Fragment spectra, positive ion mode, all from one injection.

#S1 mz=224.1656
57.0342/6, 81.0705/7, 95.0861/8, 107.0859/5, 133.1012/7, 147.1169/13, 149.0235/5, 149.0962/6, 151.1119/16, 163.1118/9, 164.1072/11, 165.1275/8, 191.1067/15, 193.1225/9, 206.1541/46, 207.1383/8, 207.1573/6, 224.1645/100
Composition C13H22NO2+; not identified further. Confidence 1.00. RT 8.1 min.
Annotated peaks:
- 224.1645 C13H22NO2+ precursor
- 207.1383 C13H19O2+
- 206.1541 C13H20NO+
- 193.1225 C12H17O2+
- 165.1275 C11H17O+
- 164.1072 C10H14NO+
- 163.1118 C11H15O+
- 151.1119 C10H15O+
- 149.0962 C10H13O+
- 147.1169 C11H15+
- 133.1012 C10H13+
- 107.0859 C8H11+
- 95.0861 C7H11+
- 81.0705 C6H9+
- 57.0342 C3H5O+

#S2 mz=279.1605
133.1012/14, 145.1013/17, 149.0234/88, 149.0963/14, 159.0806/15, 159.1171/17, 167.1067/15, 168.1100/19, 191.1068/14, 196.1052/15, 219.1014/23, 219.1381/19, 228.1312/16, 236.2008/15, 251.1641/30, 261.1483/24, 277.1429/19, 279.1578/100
Unknown. RT 8.1 min.

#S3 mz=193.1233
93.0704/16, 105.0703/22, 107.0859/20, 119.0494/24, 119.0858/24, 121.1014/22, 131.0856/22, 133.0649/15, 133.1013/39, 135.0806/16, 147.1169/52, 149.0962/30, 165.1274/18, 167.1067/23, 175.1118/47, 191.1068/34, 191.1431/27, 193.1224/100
Composition C12H17O2+; not identified further. Confidence 0.99. RT 8.1 min.
Annotated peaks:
- 193.1224 C12H17O2+ precursor
- 175.1118 C12H15O+
- 167.1067 C10H15O2+
- 165.1274 C11H17O+
- 149.0962 C10H13O+
- 147.1169 C11H15+
- 135.0806 C9H11O+
- 133.1013 C10H13+
- 133.0649 C9H9O+
- 131.0856 C10H11+
- 121.1014 C9H13+
- 119.0858 C9H11+
- 119.0494 C8H7O+
- 107.0859 C8H11+
- 105.0703 C8H9+
- 93.0704 C7H9+

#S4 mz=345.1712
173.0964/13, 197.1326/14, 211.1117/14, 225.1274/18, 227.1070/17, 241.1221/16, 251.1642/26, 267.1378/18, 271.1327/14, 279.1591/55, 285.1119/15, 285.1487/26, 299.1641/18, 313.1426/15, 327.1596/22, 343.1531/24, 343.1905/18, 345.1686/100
Composition C20H25O5+; not identified further. Confidence 1.00. RT 8.1 min.
Annotated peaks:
- 345.1686 C20H25O5+ precursor
- 327.1596 C20H23O4+
- 299.1641 C19H23O3+
- 285.1487 C18H21O3+
- 285.1119 C17H17O4+
- 279.1591 C16H23O4+
- 271.1327 C17H19O3+
- 267.1378 C18H19O2+
- 241.1221 C16H17O2+
- 227.1070 C15H15O2+
- 225.1274 C16H17O+
- 211.1117 C15H15O+
- 197.1326 C15H17+
- 173.0964 C12H13O+

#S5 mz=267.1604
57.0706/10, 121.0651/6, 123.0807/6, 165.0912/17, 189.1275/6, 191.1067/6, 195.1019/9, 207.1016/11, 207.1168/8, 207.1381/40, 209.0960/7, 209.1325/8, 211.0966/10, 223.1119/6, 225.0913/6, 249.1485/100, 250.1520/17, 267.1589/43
Composition C15H23O4+; not identified further. Confidence 0.99. RT 8.1 min.
Annotated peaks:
- 267.1589 C15H23O4+ precursor
- 249.1485 C15H21O3+
- 211.0966 C11H15O4+
- 207.1381 C13H19O2+
- 207.1016 C12H15O3+
- 195.1019 C11H15O3+
- 191.1067 C12H15O2+
- 189.1275 C13H17O+
- 165.0912 C10H13O2+
- 123.0807 C8H11O+
- 121.0651 C8H9O+
- 57.0706 C4H9+

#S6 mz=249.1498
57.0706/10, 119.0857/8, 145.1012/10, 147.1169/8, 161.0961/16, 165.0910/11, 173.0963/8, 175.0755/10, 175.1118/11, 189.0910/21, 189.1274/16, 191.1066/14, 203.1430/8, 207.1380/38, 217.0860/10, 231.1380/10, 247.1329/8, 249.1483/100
Composition C15H21O3+; not identified further. Confidence 1.00. RT 8.1 min.
Annotated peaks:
- 249.1483 C15H21O3+ precursor
- 231.1380 C15H19O2+
- 207.1380 C13H19O2+
- 203.1430 C14H19O+
- 191.1066 C12H15O2+
- 189.1274 C13H17O+
- 189.0910 C12H13O2+
- 175.1118 C12H15O+
- 175.0755 C11H11O2+
- 173.0963 C12H13O+
- 165.0910 C10H13O2+
- 161.0961 C11H13O+
- 147.1169 C11H15+
- 145.1012 C11H13+
- 119.0857 C9H11+
- 57.0706 C4H9+

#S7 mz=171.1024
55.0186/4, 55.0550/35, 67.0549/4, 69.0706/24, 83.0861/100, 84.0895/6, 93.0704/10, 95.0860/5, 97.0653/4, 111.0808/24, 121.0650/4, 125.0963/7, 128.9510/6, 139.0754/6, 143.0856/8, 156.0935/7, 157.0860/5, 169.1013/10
Composition C9H15O3+; not identified further. Confidence 1.00. RT 8.1 min.
Annotated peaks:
- 157.0860 C8H13O3+
- 139.0754 C8H11O2+
- 125.0963 C8H13O+
- 121.0650 C8H9O+
- 111.0808 C7H11O+
- 97.0653 C6H9O+
- 95.0860 C7H11+
- 93.0704 C7H9+
- 83.0861 C6H11+
- 69.0706 C5H9+
- 67.0549 C5H7+
- 55.0550 C4H7+
- 55.0186 C3H3O+

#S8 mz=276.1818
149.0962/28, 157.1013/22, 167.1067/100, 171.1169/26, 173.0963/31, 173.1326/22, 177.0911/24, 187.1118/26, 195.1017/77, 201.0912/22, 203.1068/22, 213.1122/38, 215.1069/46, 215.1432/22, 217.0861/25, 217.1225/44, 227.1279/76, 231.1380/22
Likely formula C13H22O5 ([M+NH4]+, ion C13H26NO5+). Confidence 0.95. RT 8.1 min.
Annotated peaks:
- 227.1279 C12H19O4+
- 213.1122 C11H17O4+
- 195.1017 C11H15O3+
- 187.1118 C13H15O+
- 177.0911 C11H13O2+
- 173.0963 C12H13O+
- 167.1067 C10H15O2+
- 157.1013 C12H13+
- 149.0962 C10H13O+

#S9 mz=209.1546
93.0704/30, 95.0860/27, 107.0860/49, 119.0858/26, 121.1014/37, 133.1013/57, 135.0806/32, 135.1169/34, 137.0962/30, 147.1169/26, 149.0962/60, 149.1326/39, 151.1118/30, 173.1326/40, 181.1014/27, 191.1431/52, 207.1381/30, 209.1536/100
Composition C13H21O2+; not identified further. Confidence 1.00. RT 8.1 min.
Annotated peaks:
- 209.1536 C13H21O2+ precursor
- 191.1431 C13H19O+
- 173.1326 C13H17+
- 151.1118 C10H15O+
- 149.1326 C11H17+
- 149.0962 C10H13O+
- 147.1169 C11H15+
- 137.0962 C9H13O+
- 135.1169 C10H15+
- 135.0806 C9H11O+
- 133.1013 C10H13+
- 121.1014 C9H13+
- 119.0858 C9H11+
- 107.0860 C8H11+
- 95.0860 C7H11+
- 93.0704 C7H9+

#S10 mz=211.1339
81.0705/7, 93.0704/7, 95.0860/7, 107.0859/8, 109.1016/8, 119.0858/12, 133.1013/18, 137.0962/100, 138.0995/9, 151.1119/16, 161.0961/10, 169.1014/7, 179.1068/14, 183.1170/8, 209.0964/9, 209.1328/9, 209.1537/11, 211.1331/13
Composition C12H19O3+; not identified further. Confidence 1.00. RT 8.1 min.
Annotated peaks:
- 211.1331 C12H19O3+ precursor
- 179.1068 C11H15O2+
- 161.0961 C11H13O+
- 151.1119 C10H15O+
- 137.0962 C9H13O+
- 133.1013 C10H13+
- 119.0858 C9H11+
- 109.1016 C8H13+
- 107.0859 C8H11+
- 95.0860 C7H11+
- 93.0704 C7H9+
- 81.0705 C6H9+

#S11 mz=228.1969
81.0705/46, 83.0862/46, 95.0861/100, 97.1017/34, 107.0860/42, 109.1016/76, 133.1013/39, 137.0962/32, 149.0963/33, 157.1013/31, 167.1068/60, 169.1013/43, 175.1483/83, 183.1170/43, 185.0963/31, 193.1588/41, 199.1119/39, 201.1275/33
Composition C13H26NO2+; not identified further. Confidence 0.99. RT 8.1 min.
Annotated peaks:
- 193.1588 C13H21O+
- 175.1483 C13H19+
- 133.1013 C10H13+
- 109.1016 C8H13+
- 107.0860 C8H11+
- 97.1017 C7H13+
- 95.0861 C7H11+
- 83.0862 C6H11+
- 81.0705 C6H9+

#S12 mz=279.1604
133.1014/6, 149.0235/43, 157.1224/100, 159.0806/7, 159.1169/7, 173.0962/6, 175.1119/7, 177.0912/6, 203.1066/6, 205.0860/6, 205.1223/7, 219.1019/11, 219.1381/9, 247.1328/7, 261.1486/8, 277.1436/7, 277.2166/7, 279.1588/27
Likely formula C16H22O4 ([M+H]+, ion C16H23O4+). Confidence 1.00. RT 8.2 min.
Candidates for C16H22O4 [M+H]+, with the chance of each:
- Dibutyl phthalate, CCCCOC(=O)c1ccccc1C(=O)OCCCC (12%)
- 2-heptanoyloxyethyl benzoate, CCCCCCC(=O)OCCOC(=O)c1ccccc1 (4%)
- other (84%)
Annotated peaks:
- 279.1588 C16H23O4+ precursor
- 261.1486 C16H21O3+
- 247.1328 C15H19O3+
- 219.1381 C14H19O2+
- 219.1019 C13H15O3+
- 205.1223 C13H17O2+
- 205.0860 C12H13O3+
- 203.1066 C13H15O2+
- 177.0912 C11H13O2+
- 175.1119 C12H15O+
- 173.0962 C12H13O+
- 159.1169 C12H15+
- 159.0806 C11H11O+
- 157.1224 C9H17O2+
- 149.0235 C8H5O3+
- 133.1014 C10H13+

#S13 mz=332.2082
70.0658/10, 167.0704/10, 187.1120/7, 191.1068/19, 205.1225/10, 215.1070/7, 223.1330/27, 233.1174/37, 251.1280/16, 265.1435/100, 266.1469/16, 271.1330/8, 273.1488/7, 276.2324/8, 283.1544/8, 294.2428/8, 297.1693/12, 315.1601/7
Likely formula C16H26O6 ([M+NH4]+, ion C16H30NO6+). Confidence 0.98. RT 8.2 min.
Annotated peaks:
- 297.1693 C16H25O5+
- 283.1544 C15H23O5+
- 265.1435 C15H21O4+
- 251.1280 C14H19O4+
- 233.1174 C14H17O3+
- 223.1330 C13H19O3+
- 215.1070 C14H15O2+
- 205.1225 C13H17O2+
- 187.1120 C13H15O+
- 167.0704 C9H11O3+

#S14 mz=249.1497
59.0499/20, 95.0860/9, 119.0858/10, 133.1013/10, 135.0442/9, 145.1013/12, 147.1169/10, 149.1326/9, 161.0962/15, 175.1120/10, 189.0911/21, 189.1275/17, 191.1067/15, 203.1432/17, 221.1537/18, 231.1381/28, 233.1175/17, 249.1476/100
Not annotated. RT 8.2 min.

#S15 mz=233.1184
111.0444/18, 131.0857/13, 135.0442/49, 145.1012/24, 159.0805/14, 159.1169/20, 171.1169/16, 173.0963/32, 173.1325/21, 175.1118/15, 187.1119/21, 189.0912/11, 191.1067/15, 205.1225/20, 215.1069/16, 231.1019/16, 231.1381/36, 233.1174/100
Composition C14H17O3+; not identified further. Confidence 1.00. May be an in-source fragment of S13. RT 8.2 min.
Annotated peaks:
- 233.1174 C14H17O3+ precursor
- 215.1069 C14H15O2+
- 205.1225 C13H17O2+
- 191.1067 C12H15O2+
- 189.0912 C12H13O2+
- 187.1119 C13H15O+
- 175.1118 C12H15O+
- 173.0963 C12H13O+
- 171.1169 C13H15+
- 159.1169 C12H15+
- 159.0805 C11H11O+
- 145.1012 C11H13+
- 135.0442 C8H7O2+
- 131.0857 C10H11+
- 111.0444 C6H7O2+

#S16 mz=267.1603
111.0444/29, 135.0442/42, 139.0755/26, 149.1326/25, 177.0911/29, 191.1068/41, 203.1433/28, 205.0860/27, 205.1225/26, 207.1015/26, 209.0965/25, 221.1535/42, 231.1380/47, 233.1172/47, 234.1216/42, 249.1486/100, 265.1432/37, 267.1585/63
Composition C15H23O4+; not identified further. Confidence 1.00. RT 8.2 min.
Annotated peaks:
- 267.1585 C15H23O4+ precursor
- 249.1486 C15H21O3+
- 233.1172 C14H17O3+
- 231.1380 C15H19O2+
- 221.1535 C14H21O2+
- 207.1015 C12H15O3+
- 205.1225 C13H17O2+
- 205.0860 C12H13O3+
- 203.1433 C14H19O+
- 191.1068 C12H15O2+
- 177.0911 C11H13O2+
- 149.1326 C11H17+
- 139.0755 C8H11O2+
- 135.0442 C8H7O2+
- 111.0444 C6H7O2+

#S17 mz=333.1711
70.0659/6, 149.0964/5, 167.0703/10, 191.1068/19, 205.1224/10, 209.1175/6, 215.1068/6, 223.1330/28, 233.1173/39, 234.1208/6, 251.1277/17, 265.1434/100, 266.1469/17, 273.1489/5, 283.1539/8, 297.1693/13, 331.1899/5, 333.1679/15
Composition C19H25O5+; not identified further. Confidence 0.99. RT 8.2 min.
Annotated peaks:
- 333.1679 C19H25O5+ precursor
- 283.1539 C15H23O5+
- 273.1489 C17H21O3+
- 265.1434 C15H21O4+
- 251.1277 C14H19O4+
- 233.1173 C14H17O3+
- 223.1330 C13H19O3+
- 215.1068 C14H15O2+
- 209.1175 C12H17O3+
- 205.1224 C13H17O2+
- 191.1068 C12H15O2+
- 167.0703 C9H11O3+
- 149.0964 C10H13O+

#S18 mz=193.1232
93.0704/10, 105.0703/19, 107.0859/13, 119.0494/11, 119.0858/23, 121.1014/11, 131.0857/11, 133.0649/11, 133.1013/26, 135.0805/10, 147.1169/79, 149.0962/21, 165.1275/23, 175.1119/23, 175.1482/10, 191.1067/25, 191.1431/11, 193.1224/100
Composition C12H17O2+; not identified further. Confidence 1.00. RT 8.2 min.
Annotated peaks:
- 193.1224 C12H17O2+ precursor
- 175.1119 C12H15O+
- 165.1275 C11H17O+
- 149.0962 C10H13O+
- 147.1169 C11H15+
- 135.0805 C9H11O+
- 133.1013 C10H13+
- 133.0649 C9H9O+
- 131.0857 C10H11+
- 121.1014 C9H13+
- 119.0858 C9H11+
- 119.0494 C8H7O+
- 107.0859 C8H11+
- 105.0703 C8H9+
- 93.0704 C7H9+

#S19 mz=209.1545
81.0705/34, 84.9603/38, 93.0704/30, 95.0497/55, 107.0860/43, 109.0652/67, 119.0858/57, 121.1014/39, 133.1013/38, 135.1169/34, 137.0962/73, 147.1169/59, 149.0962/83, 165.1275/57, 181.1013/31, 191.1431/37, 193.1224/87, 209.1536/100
Composition C13H21O2+; not identified further. Confidence 1.00. RT 8.2 min.
Annotated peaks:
- 209.1536 C13H21O2+ precursor
- 193.1224 C12H17O2+
- 191.1431 C13H19O+
- 165.1275 C11H17O+
- 149.0962 C10H13O+
- 147.1169 C11H15+
- 137.0962 C9H13O+
- 135.1169 C10H15+
- 133.1013 C10H13+
- 121.1014 C9H13+
- 119.0858 C9H11+
- 109.0652 C7H9O+
- 107.0860 C8H11+
- 95.0497 C6H7O+
- 93.0704 C7H9+
- 81.0705 C6H9+

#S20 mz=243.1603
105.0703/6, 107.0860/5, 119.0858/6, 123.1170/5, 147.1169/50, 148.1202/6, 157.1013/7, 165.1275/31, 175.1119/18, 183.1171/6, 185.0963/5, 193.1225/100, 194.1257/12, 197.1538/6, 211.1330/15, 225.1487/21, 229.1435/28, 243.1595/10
Composition C13H23O4+; not identified further. Confidence 1.00. RT 8.2 min.
Annotated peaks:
- 243.1595 C13H23O4+ precursor
- 229.1435 C12H21O4+
- 225.1487 C13H21O3+
- 211.1330 C12H19O3+
- 197.1538 C12H21O2+
- 193.1225 C12H17O2+
- 175.1119 C12H15O+
- 165.1275 C11H17O+
- 157.1013 C12H13+
- 147.1169 C11H15+
- 123.1170 C9H15+
- 119.0858 C9H11+
- 107.0860 C8H11+
- 105.0703 C8H9+

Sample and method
Listed for the study as a whole: Synechococcus, environmental samples
Instrument: Q Exactive HF-X
Study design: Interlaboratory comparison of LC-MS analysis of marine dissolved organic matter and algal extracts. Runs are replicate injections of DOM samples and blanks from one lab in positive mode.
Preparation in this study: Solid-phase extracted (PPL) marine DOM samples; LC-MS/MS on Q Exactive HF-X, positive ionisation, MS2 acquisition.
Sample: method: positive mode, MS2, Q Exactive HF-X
Title: DOM Interlab-LCMS 2021 - lab 18
Tags: DOM, Interlab LCMS
